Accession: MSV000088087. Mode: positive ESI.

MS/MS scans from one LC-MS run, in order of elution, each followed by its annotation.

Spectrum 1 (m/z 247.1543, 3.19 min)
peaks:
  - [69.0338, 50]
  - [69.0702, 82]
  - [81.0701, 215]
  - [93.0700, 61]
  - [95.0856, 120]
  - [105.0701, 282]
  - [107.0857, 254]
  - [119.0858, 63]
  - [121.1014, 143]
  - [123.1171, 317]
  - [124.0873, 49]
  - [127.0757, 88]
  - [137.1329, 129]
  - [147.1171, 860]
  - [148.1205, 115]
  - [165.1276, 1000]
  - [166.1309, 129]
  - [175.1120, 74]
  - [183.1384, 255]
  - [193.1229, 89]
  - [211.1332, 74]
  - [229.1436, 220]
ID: Likely formula C12H22O5 ([M+H]+, ion C12H23O5+). Confidence 0.94.
Chance of each structure for C12H22O5 [M+H]+: 3-hydroxydodecanedioic acid, O=C(O)CCCCCCCCC(O)CC(=O)O, p=30%; 6-hydroxydodecanedioic acid, O=C(O)CCCCCC(O)CCCCC(=O)O, p=8%; 5-hydroxydodecanedioic acid, O=C(O)CCCCCCC(O)CCCC(=O)O, p=5%; none of these, p=57%
Peaks: m/z 69.0338 C4H5O+; m/z 69.0702 C5H9+; m/z 81.0701 C6H9+; m/z 93.0700 C7H9+; m/z 95.0856 C7H11+; m/z 105.0701 C8H9+; m/z 107.0857 C8H11+; m/z 119.0858 C9H11+; m/z 121.1014 C9H13+; m/z 123.1171 C9H15+; m/z 127.0757 C7H11O2+; m/z 137.1329 C10H17+; m/z 147.1171 C11H15+; m/z 165.1276 C11H17O+ (CH6O4 lost); m/z 175.1120 C12H15O+ (H8O4 lost); m/z 183.1384 C11H19O2+ (CH2O2 + H2O lost); m/z 193.1229 C12H17O2+ (3 H2O lost); m/z 211.1332 C12H19O3+ (2 H2O lost); m/z 229.1436 C12H21O4+ (H2O lost)

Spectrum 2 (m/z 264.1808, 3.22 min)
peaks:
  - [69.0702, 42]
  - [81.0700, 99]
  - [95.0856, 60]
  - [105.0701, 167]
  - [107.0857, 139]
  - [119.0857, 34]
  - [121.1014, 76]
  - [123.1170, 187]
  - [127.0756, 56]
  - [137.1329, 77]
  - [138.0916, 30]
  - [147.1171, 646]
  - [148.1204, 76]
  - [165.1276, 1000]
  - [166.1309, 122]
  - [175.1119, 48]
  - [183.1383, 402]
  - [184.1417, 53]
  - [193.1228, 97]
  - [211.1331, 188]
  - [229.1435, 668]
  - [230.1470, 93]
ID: Likely formula C12H22O5 ([M+NH4]+, ion C12H26NO5+). Confidence 0.99.
Peaks: m/z 69.0702 C5H9+; m/z 81.0700 C6H9+; m/z 95.0856 C7H11+; m/z 105.0701 C8H9+; m/z 107.0857 C8H11+; m/z 121.1014 C9H13+; m/z 123.1170 C9H15+; m/z 127.0756 C7H11O2+; m/z 137.1329 C10H17+; m/z 147.1171 C11H15+; m/z 165.1276 C11H17O+ (CH9NO4 lost); m/z 175.1119 C12H15O+ (H11NO4 lost); m/z 183.1383 C11H19O2+ (CH7NO3 lost); m/z 193.1228 C12H17O2+ (H9NO3 lost); m/z 211.1331 C12H19O3+ (2 H2O + NH3 lost); m/z 229.1435 C12H21O4+ (H2O + NH3 lost)

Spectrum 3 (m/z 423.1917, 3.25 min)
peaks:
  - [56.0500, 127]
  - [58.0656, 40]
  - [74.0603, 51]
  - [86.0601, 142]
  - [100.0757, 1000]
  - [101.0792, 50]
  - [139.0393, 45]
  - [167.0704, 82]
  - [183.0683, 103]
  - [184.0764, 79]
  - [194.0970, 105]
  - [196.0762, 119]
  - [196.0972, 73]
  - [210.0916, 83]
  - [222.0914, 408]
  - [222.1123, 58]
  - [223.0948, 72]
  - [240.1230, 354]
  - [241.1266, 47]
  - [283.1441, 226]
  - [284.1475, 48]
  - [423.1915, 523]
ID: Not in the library, but it fragments like Carvedilol (COc1ccccc1OCCNCC(O)COc1cccc2[nH]c3ccccc3c12) offset by +15.9949 = +O. (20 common, 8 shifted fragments) So [M+H]+ of C24H26N2O5. Likely change: an extra oxygen (hydroxylated or oxidized form). Treat the relationship as a lead only.
Peaks: m/z 56.0500 C3H6N+; m/z 58.0656 C3H8N+; m/z 74.0603 C3H8NO+; m/z 86.0601 C4H8NO+; m/z 100.0757 C5H10NO+; m/z 139.0393 C7H7O3+; m/z 167.0704 C9H11O3+; m/z 183.0683 C12H9NO+•; m/z 184.0764 C12H10NO+; m/z 194.0970 C14H12N+; m/z 196.0762 C13H10NO+; m/z 196.0972 C10H14NO3+; m/z 210.0916 C14H12NO+; m/z 222.0914 C15H12NO+; m/z 222.1123 C12H16NO3+; m/z 240.1230 C12H18NO4+; m/z 283.1441 C17H19N2O2+; m/z 423.1915 C24H27N2O5+ precursor

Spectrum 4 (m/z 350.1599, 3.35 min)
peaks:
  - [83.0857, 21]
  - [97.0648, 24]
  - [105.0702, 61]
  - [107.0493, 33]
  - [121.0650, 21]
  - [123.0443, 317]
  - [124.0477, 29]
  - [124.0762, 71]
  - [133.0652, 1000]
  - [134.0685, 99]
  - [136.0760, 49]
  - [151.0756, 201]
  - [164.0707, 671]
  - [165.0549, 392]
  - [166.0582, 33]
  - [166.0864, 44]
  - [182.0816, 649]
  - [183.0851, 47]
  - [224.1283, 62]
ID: Composition C18H24NO6+; not identified further. Confidence 0.99.
Peaks: m/z 105.0702 C8H9+; m/z 123.0443 C7H7O2+; m/z 133.0652 C9H9O+; m/z 151.0756 C9H11O2+; m/z 164.0707 C9H10NO2+; m/z 165.0549 C9H9O3+; m/z 166.0864 C9H12NO2+; m/z 182.0816 C9H12NO3+; m/z 224.1283 C12H18NO3+

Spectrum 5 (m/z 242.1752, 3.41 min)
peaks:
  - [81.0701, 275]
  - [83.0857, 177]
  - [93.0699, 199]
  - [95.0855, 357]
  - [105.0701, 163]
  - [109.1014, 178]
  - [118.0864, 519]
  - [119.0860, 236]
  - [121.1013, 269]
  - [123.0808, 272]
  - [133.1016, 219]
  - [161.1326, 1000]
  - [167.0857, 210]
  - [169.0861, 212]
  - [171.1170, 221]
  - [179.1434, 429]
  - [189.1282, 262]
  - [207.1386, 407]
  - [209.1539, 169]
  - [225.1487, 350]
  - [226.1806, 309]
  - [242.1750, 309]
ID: Composition C13H24NO3+; not identified further. Confidence 0.99.
Peaks: m/z 81.0701 C6H9+; m/z 83.0857 C6H11+; m/z 93.0699 C7H9+; m/z 95.0855 C7H11+; m/z 105.0701 C8H9+; m/z 109.1014 C8H13+; m/z 118.0864 C5H12NO2+; m/z 119.0860 C9H11+; m/z 121.1013 C9H13+; m/z 123.0808 C8H11O+; m/z 133.1016 C10H13+; m/z 161.1326 C12H17+ (CH7NO3 lost); m/z 169.0861 C9H13O3+ (C4H11N lost); m/z 171.1170 C13H15+ (H9NO3 lost); m/z 179.1434 C12H19O+ (CH5NO2 lost); m/z 189.1282 C13H17O+ (2 H2O + NH3 lost); m/z 207.1386 C13H19O2+ (H2O + NH3 lost); m/z 225.1487 C13H21O3+ (NH3 lost); m/z 242.1750 C13H24NO3+ precursor

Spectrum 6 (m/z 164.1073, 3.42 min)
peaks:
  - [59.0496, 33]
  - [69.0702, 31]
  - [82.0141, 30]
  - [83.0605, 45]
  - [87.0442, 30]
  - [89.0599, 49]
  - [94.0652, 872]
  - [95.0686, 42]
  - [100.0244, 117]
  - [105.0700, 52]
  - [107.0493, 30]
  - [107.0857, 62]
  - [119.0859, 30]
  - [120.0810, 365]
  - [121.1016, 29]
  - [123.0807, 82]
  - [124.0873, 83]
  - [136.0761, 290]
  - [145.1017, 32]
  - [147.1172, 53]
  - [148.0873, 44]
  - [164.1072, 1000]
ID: Likely formula C10H13NO ([M+H]+, ion C10H14NO+). Confidence 0.93.
Peaks: m/z 94.0652 C6H8N+ (C4H6O lost); m/z 105.0700 C8H9+ (C2H5NO lost); m/z 107.0857 C8H11+ (C2H3NO lost); m/z 120.0810 C8H10N+ (C2H4O lost); m/z 123.0807 C8H11O+ (C2H3N lost); m/z 136.0761 C8H10NO+ (C2H4 lost); m/z 164.1072 C10H14NO+ precursor

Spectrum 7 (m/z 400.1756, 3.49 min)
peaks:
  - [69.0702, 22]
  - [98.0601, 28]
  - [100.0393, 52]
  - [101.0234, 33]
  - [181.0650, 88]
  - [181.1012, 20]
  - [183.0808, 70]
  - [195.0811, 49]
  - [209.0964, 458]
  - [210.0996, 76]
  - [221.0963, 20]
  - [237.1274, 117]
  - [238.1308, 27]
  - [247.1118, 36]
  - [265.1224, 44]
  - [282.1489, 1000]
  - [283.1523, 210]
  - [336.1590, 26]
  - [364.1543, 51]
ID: Likely formula C22H25NO6 ([M+H]+, ion C22H26NO6+). Likely class: Benzene and substituted derivatives. Confidence 0.99.
Peaks: m/z 100.0393 C4H6NO2+; m/z 181.0650 C13H9O+; m/z 183.0808 C13H11O+; m/z 195.0811 C14H11O+; m/z 209.0964 C15H13O+; m/z 237.1274 C17H17O+; m/z 265.1224 C18H17O2+; m/z 282.1489 C18H20NO2+; m/z 364.1543 C22H22NO4+ (2 H2O lost)

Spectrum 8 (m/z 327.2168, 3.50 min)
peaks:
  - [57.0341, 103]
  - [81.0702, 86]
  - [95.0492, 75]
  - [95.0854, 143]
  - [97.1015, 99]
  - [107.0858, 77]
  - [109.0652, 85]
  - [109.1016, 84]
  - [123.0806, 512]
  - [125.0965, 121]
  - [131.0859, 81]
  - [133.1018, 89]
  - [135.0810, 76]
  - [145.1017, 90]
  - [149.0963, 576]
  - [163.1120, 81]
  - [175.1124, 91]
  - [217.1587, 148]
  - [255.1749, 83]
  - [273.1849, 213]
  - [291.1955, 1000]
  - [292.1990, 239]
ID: Likely formula C18H30O5 ([M+H]+, ion C18H31O5+). Confidence 0.86.
Peaks: m/z 57.0341 C3H5O+; m/z 81.0702 C6H9+; m/z 95.0492 C6H7O+; m/z 95.0854 C7H11+; m/z 97.1015 C7H13+; m/z 107.0858 C8H11+; m/z 109.0652 C7H9O+; m/z 109.1016 C8H13+; m/z 123.0806 C8H11O+; m/z 125.0965 C8H13O+; m/z 131.0859 C10H11+; m/z 133.1018 C10H13+; m/z 135.0810 C9H11O+; m/z 145.1017 C11H13+; m/z 149.0963 C10H13O+; m/z 163.1120 C11H15O+; m/z 175.1124 C12H15O+; m/z 217.1587 C15H21O+; m/z 255.1749 C18H23O+ (H8O4 lost); m/z 273.1849 C18H25O2+ (3 H2O lost); m/z 291.1955 C18H27O3+ (2 H2O lost)

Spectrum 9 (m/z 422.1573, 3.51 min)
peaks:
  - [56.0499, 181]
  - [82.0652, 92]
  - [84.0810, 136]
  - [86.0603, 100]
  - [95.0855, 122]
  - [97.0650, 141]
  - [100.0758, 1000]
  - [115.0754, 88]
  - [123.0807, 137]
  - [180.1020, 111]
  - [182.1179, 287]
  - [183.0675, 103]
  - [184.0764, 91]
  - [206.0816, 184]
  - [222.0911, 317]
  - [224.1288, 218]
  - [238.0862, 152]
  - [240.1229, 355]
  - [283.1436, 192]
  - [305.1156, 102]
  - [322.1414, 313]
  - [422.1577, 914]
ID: Likely formula C22H25NO6 ([M+Na]+, ion C22H25NNaO6+). Likely class: Benzene and substituted derivatives. Another ion of the same compound would help confirm this. Confidence 0.92.
Peaks: m/z 56.0499 C3H6N+; m/z 82.0652 C5H8N+; m/z 84.0810 C5H10N+; m/z 86.0603 C4H8NO+; m/z 95.0855 C7H11+; m/z 97.0650 C6H9O+; m/z 100.0758 C5H10NO+; m/z 115.0754 C6H11O2+; m/z 123.0807 C8H11O+; m/z 180.1020 C10H14NO2+; m/z 182.1179 C10H16NO2+; m/z 183.0675 C12H9NO+•; m/z 184.0764 C12H10NO+; m/z 206.0816 C11H12NO3+; m/z 222.0911 C15H12NO+; m/z 224.1288 C12H18NO3+; m/z 238.0862 C15H12NO2+; m/z 240.1229 C12H18NO4+; m/z 305.1156 C18H18NaO3+; m/z 322.1414 C18H21NNaO3+; m/z 422.1577 C22H25NNaO6+ precursor

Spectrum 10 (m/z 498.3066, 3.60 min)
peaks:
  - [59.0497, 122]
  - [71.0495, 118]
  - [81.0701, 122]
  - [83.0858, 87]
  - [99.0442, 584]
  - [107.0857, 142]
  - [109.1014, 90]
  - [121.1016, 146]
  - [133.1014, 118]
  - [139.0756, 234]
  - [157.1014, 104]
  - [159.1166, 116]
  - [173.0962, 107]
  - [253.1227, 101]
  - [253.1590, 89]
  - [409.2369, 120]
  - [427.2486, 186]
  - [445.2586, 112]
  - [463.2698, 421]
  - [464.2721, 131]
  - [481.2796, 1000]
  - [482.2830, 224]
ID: Likely formula C26H40O8 ([M+NH4]+, ion C26H44NO8+). Confidence 0.90.
Peaks: m/z 59.0497 C3H7O+; m/z 71.0495 C4H7O+; m/z 81.0701 C6H9+; m/z 83.0858 C6H11+; m/z 99.0442 C5H7O2+; m/z 107.0857 C8H11+; m/z 109.1014 C8H13+; m/z 121.1016 C9H13+; m/z 133.1014 C10H13+; m/z 139.0756 C8H11O2+; m/z 157.1014 C12H13+; m/z 159.1166 C12H15+; m/z 173.0962 C12H13O+; m/z 253.1227 C17H17O2+; m/z 253.1590 C18H21O+; m/z 409.2369 C26H33O4+ (H11NO4 lost); m/z 427.2486 C26H35O5+ (H9NO3 lost); m/z 445.2586 C26H37O6+ (2 H2O + NH3 lost); m/z 463.2698 C26H39O7+ (H2O + NH3 lost); m/z 481.2796 C26H41O8+ (NH3 lost)

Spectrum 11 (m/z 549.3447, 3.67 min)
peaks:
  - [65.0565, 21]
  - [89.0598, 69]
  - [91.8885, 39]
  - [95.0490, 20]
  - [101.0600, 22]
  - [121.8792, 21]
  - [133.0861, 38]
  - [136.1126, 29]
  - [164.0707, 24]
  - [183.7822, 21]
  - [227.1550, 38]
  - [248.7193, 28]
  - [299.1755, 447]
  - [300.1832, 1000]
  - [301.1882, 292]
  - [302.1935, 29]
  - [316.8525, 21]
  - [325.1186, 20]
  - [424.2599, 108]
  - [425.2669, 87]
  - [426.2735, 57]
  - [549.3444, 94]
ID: No annotation.

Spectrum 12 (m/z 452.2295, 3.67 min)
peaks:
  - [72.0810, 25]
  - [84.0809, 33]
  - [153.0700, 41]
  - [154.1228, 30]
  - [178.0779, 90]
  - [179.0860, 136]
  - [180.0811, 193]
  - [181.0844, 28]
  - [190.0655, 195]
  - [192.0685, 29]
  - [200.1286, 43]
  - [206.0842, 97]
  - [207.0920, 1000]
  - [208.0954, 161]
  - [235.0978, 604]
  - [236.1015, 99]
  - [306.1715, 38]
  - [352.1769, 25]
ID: Level 2: Valeryl-4-hydroxyvalsartan | C24H29N5O4 | [M+H]+ | CC(O)CCC(=O)N(Cc1ccc(-c2ccccc2-c2nn[nH]n2)cc1)C(C(=O)O)C(C)C. Belongs to Carboxylic acids and derivatives.
Peaks: m/z 72.0810 C4H10N+ valine immonium; m/z 84.0809 C5H10N+; m/z 153.0700 C12H9+; m/z 154.1228 C9H16NO+; m/z 179.0860 C14H11+; m/z 180.0811 C13H10N+; m/z 190.0655 C14H8N+; m/z 200.1286 C10H18NO3+; m/z 207.0920 C14H11N2+

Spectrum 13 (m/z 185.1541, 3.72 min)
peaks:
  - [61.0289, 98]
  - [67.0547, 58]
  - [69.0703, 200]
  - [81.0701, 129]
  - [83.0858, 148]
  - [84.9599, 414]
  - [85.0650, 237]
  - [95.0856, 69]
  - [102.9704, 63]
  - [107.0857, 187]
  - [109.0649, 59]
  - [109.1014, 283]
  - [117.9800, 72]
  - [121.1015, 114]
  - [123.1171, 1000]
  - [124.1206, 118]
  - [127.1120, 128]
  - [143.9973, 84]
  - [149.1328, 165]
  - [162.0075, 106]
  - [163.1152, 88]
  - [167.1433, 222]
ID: Likely formula C11H20O2 ([M+H]+, ion C11H21O2+). Confidence 0.95.
Chance of each structure for C11H20O2 [M+H]+: undecane-2,9-dione, CCC(=O)CCCCCCC(C)=O, p=10%; CCC(=O)C1(C)CC(O)CC1(C)C, p=4%; none of these, p=86%
Peaks: m/z 61.0289 C2H5O2+; m/z 67.0547 C5H7+; m/z 69.0703 C5H9+; m/z 81.0701 C6H9+; m/z 83.0858 C6H11+; m/z 85.0650 C5H9O+; m/z 95.0856 C7H11+ (C4H10O2 lost); m/z 107.0857 C8H11+ (C3H10O2 lost); m/z 109.1014 C8H13+ (C3H8O2 lost); m/z 121.1015 C9H13+ (C2H8O2 lost); m/z 123.1171 C9H15+ (C2H6O2 lost); m/z 127.1120 C8H15O+ (C3H6O lost); m/z 149.1328 C11H17+ (2 H2O lost); m/z 167.1433 C11H19O+ (H2O lost)

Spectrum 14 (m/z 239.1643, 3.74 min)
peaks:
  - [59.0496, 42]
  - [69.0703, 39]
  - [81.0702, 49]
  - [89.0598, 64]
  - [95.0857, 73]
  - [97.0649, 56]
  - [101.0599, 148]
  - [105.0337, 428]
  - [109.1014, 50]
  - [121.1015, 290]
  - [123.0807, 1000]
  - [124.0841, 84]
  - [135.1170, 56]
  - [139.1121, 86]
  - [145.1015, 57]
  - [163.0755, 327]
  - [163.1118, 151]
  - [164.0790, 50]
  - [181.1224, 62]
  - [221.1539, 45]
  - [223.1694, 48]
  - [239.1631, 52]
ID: Composition C14H23O3+; not identified further. Confidence 1.00.
Peaks: m/z 59.0496 C3H7O+; m/z 81.0702 C6H9+; m/z 95.0857 C7H11+; m/z 97.0649 C6H9O+; m/z 101.0599 C5H9O2+; m/z 105.0337 C7H5O+; m/z 109.1014 C8H13+; m/z 121.1015 C9H13+; m/z 123.0807 C8H11O+; m/z 135.1170 C10H15+; m/z 139.1121 C9H15O+; m/z 145.1015 C11H13+ (C3H10O3 lost); m/z 163.1118 C11H15O+ (C3H8O2 lost); m/z 181.1224 C11H17O2+ (C3H6O lost); m/z 221.1539 C14H21O2+ (H2O lost); m/z 239.1631 C14H23O3+ precursor

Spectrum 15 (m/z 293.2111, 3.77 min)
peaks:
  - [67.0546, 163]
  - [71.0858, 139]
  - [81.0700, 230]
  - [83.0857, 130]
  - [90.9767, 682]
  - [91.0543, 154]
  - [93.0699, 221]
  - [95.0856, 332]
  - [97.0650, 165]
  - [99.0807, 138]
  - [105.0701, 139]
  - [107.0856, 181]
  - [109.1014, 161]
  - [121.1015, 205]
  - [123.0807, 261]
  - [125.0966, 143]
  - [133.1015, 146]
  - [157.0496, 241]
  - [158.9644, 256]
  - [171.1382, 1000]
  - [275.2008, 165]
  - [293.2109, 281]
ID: Composition C18H29O3+; not identified further. Confidence 0.99.
Peaks: m/z 67.0546 C5H7+; m/z 71.0858 C5H11+; m/z 81.0700 C6H9+; m/z 83.0857 C6H11+; m/z 91.0543 C7H7+; m/z 93.0699 C7H9+; m/z 95.0856 C7H11+; m/z 97.0650 C6H9O+; m/z 99.0807 C6H11O+; m/z 105.0701 C8H9+; m/z 107.0856 C8H11+; m/z 109.1014 C8H13+; m/z 121.1015 C9H13+; m/z 123.0807 C8H11O+; m/z 125.0966 C8H13O+; m/z 133.1015 C10H13+; m/z 171.1382 C10H19O2+; m/z 275.2008 C18H27O2+ (H2O lost); m/z 293.2109 C18H29O3+ precursor

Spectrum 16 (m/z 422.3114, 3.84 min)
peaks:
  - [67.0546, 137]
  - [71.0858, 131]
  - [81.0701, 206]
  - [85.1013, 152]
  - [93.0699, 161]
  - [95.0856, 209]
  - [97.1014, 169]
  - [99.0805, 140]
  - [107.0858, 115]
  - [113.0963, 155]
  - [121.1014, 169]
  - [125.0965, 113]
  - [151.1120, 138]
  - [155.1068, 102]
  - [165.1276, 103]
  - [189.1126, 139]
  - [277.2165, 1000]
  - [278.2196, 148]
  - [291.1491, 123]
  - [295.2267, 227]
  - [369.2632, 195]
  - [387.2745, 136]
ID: Likely formula C21H40O7 ([M+NH4]+, ion C21H44NO7+). Likely class: Fatty Acyls. Confidence 0.95.
Peaks: m/z 67.0546 C5H7+; m/z 71.0858 C5H11+; m/z 81.0701 C6H9+; m/z 85.1013 C6H13+; m/z 93.0699 C7H9+; m/z 95.0856 C7H11+; m/z 97.1014 C7H13+; m/z 99.0805 C6H11O+; m/z 107.0858 C8H11+; m/z 113.0963 C7H13O+; m/z 121.1014 C9H13+; m/z 125.0965 C8H13O+; m/z 151.1120 C10H15O+; m/z 155.1068 C9H15O2+; m/z 165.1276 C11H17O+; m/z 189.1126 C9H17O4+; m/z 277.2165 C18H29O2+; m/z 295.2267 C18H31O3+; m/z 369.2632 C21H37O5+ (2 H2O + NH3 lost); m/z 387.2745 C21H39O6+ (H2O + NH3 lost)

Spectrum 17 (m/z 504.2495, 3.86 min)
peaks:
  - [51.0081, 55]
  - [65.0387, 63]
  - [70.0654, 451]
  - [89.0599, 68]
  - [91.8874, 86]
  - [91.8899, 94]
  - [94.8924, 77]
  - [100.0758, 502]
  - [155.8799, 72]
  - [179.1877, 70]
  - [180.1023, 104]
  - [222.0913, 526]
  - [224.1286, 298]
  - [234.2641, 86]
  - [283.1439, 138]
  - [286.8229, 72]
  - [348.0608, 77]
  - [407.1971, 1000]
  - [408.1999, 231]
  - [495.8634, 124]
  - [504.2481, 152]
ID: Likely formula C29H33N3O5 ([M+H]+, ion C29H34N3O5+). Confidence 0.95.
Chance of each structure for C29H33N3O5 [M+H]+: COc1ccccc1OCCNCC(COc1cccc2[nH]c3ccccc3c12)OC(=O)C1CCCN1 (in silico), p=9%; COc1ccccc1OCCN(CC(O)COc1cccc2[nH]c3ccccc3c12)C(=O)C1CCCN1 (in silico), p=8%; none of these, p=83%
Peaks: m/z 51.0081 H3O3+; m/z 65.0387 C5H5+; m/z 70.0654 C4H8N+; m/z 100.0758 C5H10NO+; m/z 180.1023 C10H14NO2+; m/z 222.0913 C15H12NO+; m/z 224.1286 C12H18NO3+; m/z 283.1439 C17H19N2O2+; m/z 407.1971 C24H27N2O4+ (C5H7NO lost); m/z 504.2481 C29H34N3O5+ precursor

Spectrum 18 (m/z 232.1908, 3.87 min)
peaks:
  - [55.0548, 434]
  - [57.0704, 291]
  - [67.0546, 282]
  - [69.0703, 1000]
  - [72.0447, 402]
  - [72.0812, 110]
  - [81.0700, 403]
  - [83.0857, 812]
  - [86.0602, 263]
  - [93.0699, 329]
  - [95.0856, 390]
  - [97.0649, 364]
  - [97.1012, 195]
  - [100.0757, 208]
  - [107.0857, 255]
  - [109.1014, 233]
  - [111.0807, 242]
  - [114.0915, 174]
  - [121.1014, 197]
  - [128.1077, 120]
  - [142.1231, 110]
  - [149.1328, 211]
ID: Composition C12H26NO3+; not identified further. Confidence 0.91.
Peaks: m/z 55.0548 C4H7+; m/z 57.0704 C4H9+; m/z 67.0546 C5H7+; m/z 69.0703 C5H9+; m/z 72.0447 C3H6NO+; m/z 72.0812 C4H10N+; m/z 81.0700 C6H9+; m/z 83.0857 C6H11+; m/z 86.0602 C4H8NO+; m/z 93.0699 C7H9+; m/z 95.0856 C7H11+; m/z 97.0649 C6H9O+; m/z 97.1012 C7H13+; m/z 100.0757 C5H10NO+; m/z 107.0857 C8H11+; m/z 109.1014 C8H13+; m/z 111.0807 C7H11O+; m/z 114.0915 C6H12NO+; m/z 121.1014 C9H13+; m/z 128.1077 C7H14NO+; m/z 142.1231 C8H16NO+ (C4H10O2 lost); m/z 149.1328 C11H17+ (CH9NO3 lost)

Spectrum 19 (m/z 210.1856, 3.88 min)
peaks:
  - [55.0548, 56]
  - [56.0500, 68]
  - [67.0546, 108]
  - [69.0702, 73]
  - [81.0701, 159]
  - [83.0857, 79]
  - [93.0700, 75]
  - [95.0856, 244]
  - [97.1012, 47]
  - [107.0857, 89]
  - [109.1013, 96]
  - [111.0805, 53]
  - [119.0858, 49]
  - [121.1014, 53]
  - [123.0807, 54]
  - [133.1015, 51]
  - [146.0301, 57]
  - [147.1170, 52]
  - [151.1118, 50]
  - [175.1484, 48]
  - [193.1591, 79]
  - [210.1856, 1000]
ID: Composition C13H24NO+; not identified further. Confidence 0.99.
Peaks: m/z 55.0548 C4H7+; m/z 56.0500 C3H6N+; m/z 67.0546 C5H7+; m/z 69.0702 C5H9+; m/z 81.0701 C6H9+; m/z 83.0857 C6H11+; m/z 93.0700 C7H9+; m/z 95.0856 C7H11+; m/z 97.1012 C7H13+; m/z 107.0857 C8H11+; m/z 109.1013 C8H13+; m/z 111.0805 C7H11O+ (C6H13N lost); m/z 121.1014 C9H13+ (C4H11NO lost); m/z 123.0807 C8H11O+ (C5H13N lost); m/z 133.1015 C10H13+ (C3H11NO lost); m/z 147.1170 C11H15+ (C2H9NO lost); m/z 151.1118 C10H15O+ (C3H9N lost); m/z 175.1484 C13H19+ (H2O + NH3 lost); m/z 193.1591 C13H21O+ (NH3 lost); m/z 210.1856 C13H24NO+ precursor

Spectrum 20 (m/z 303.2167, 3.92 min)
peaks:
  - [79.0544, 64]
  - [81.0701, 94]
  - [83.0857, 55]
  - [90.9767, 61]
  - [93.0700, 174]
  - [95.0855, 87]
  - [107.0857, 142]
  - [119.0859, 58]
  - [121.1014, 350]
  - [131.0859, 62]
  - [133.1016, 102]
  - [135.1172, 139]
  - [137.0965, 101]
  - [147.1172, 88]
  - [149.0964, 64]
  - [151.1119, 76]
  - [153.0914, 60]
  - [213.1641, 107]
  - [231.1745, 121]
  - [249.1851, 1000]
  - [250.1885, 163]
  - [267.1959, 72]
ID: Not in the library, but it fragments like 13,14-dihydro Prostaglandin F1-alpha (CCCCCC(O)CCC1C(O)CC(O)C1CCCCCCC(=O)O) offset by -56.0626 = -C4H8. (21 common, 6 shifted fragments) That gives C16H30O5 ([M+H]+). The scaffold is a hypothesis.
Peaks: m/z 79.0544 C6H7+; m/z 81.0701 C6H9+; m/z 83.0857 C6H11+; m/z 93.0700 C7H9+; m/z 95.0855 C7H11+; m/z 107.0857 C8H11+; m/z 119.0859 C9H11+; m/z 121.1014 C9H13+; m/z 131.0859 C10H11+; m/z 133.1016 C10H13+; m/z 135.1172 C10H15+; m/z 147.1172 C11H15+; m/z 213.1641 C16H21+ (H10O5 lost); m/z 231.1745 C16H23O+ (H8O4 lost); m/z 249.1851 C16H25O2+ (3 H2O lost); m/z 267.1959 C16H27O3+ (2 H2O lost)

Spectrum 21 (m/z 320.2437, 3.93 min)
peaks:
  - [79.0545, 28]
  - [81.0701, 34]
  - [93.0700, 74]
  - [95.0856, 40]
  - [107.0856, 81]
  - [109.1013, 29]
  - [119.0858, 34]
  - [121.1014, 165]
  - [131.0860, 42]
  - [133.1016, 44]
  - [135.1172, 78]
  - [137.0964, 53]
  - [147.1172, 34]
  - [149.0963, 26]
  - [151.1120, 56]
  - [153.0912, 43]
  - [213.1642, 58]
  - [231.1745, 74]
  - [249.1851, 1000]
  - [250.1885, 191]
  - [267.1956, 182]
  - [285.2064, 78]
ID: Likely formula C16H30O5 ([M+NH4]+, ion C16H34NO5+). Confidence 0.99.
Peaks: m/z 93.0700 C7H9+; m/z 107.0856 C8H11+; m/z 121.1014 C9H13+; m/z 131.0860 C10H11+; m/z 133.1016 C10H13+; m/z 135.1172 C10H15+; m/z 137.0964 C9H13O+; m/z 151.1120 C10H15O+; m/z 153.0912 C9H13O2+; m/z 231.1745 C16H23O+ (H11NO4 lost); m/z 249.1851 C16H25O2+ (H9NO3 lost); m/z 267.1956 C16H27O3+ (2 H2O + NH3 lost); m/z 285.2064 C16H29O4+ (H2O + NH3 lost)

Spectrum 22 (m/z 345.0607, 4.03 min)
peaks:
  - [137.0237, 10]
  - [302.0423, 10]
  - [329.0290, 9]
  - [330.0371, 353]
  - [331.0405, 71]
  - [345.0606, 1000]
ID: Likely formula C17H12O8 ([M+H]+, ion C17H13O8+). Likely class: Flavonoids. Confidence 0.96.
Peaks: m/z 330.0371 C16H10O8+•; m/z 345.0606 C17H13O8+ precursor

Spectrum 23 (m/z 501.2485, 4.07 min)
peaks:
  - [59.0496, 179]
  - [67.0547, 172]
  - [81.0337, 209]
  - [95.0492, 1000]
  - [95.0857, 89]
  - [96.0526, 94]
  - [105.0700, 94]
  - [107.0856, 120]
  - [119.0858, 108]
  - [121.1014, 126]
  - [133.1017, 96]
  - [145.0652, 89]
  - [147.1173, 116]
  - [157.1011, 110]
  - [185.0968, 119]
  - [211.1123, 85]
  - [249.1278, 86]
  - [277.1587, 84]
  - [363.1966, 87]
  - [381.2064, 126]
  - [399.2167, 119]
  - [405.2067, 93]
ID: Likely formula C28H36O8 ([M+H]+, ion C28H37O8+). Confidence 0.92.
Peaks: m/z 59.0496 C3H7O+; m/z 67.0547 C5H7+; m/z 81.0337 C5H5O+; m/z 95.0492 C6H7O+; m/z 95.0857 C7H11+; m/z 105.0700 C8H9+; m/z 107.0856 C8H11+; m/z 119.0858 C9H11+; m/z 121.1014 C9H13+; m/z 133.1017 C10H13+; m/z 145.0652 C10H9O+; m/z 147.1173 C11H15+; m/z 157.1011 C12H13+; m/z 185.0968 C13H13O+; m/z 211.1123 C15H15O+; m/z 249.1278 C18H17O+; m/z 277.1587 C20H21O+; m/z 363.1966 C24H27O3+; m/z 381.2064 C24H29O4+; m/z 399.2167 C24H31O5+; m/z 405.2067 C26H29O4+ (C2H8O4 lost)

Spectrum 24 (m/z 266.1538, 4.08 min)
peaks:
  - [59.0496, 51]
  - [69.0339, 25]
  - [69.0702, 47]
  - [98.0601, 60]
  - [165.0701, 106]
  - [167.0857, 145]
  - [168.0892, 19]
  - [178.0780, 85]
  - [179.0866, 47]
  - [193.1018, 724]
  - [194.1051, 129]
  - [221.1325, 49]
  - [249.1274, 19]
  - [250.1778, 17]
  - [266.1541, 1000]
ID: Composition C18H20NO+; not identified further. Confidence 0.96.
Peaks: m/z 59.0496 C3H7O+; m/z 69.0702 C5H9+; m/z 98.0601 C5H8NO+; m/z 165.0701 C13H9+; m/z 167.0857 C13H11+ (C5H9NO lost); m/z 178.0780 C14H10+•; m/z 179.0866 C14H11+ (C4H9NO lost); m/z 193.1018 C15H13+ (C3H7NO lost); m/z 221.1325 C17H17+ (CH3NO lost); m/z 266.1541 C18H20NO+ precursor

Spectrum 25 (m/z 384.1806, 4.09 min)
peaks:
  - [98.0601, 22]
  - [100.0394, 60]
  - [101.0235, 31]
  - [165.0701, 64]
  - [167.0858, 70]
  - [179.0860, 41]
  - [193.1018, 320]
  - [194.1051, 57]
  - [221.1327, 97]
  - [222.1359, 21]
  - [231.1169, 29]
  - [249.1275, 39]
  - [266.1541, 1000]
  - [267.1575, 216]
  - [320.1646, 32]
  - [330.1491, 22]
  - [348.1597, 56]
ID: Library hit: Sacubitrilat; C22H25NO5; [M+H]+; CC(CC(Cc1ccc(-c2ccccc2)cc1)NC(=O)CCC(=O)O)C(=O)O.
Peaks: m/z 98.0601 C5H8NO+; m/z 100.0394 C4H6NO2+; m/z 101.0235 C4H5O3+ (*C(=O)CCC(=O)O); m/z 165.0701 C13H9+; m/z 167.0858 C13H11+ (*Cc1ccc(-c2ccccc2)cc1); m/z 179.0860 C14H11+; m/z 193.1018 C15H13+; m/z 221.1327 C17H17+; m/z 231.1169 C18H15+; m/z 249.1275 C18H17O+; m/z 266.1541 C18H20NO+; m/z 320.1646 C21H22NO2+ (CH2O2 + H2O lost); m/z 330.1491 C22H20NO2+ (3 H2O lost); m/z 348.1597 C22H22NO3+ (2 H2O lost)
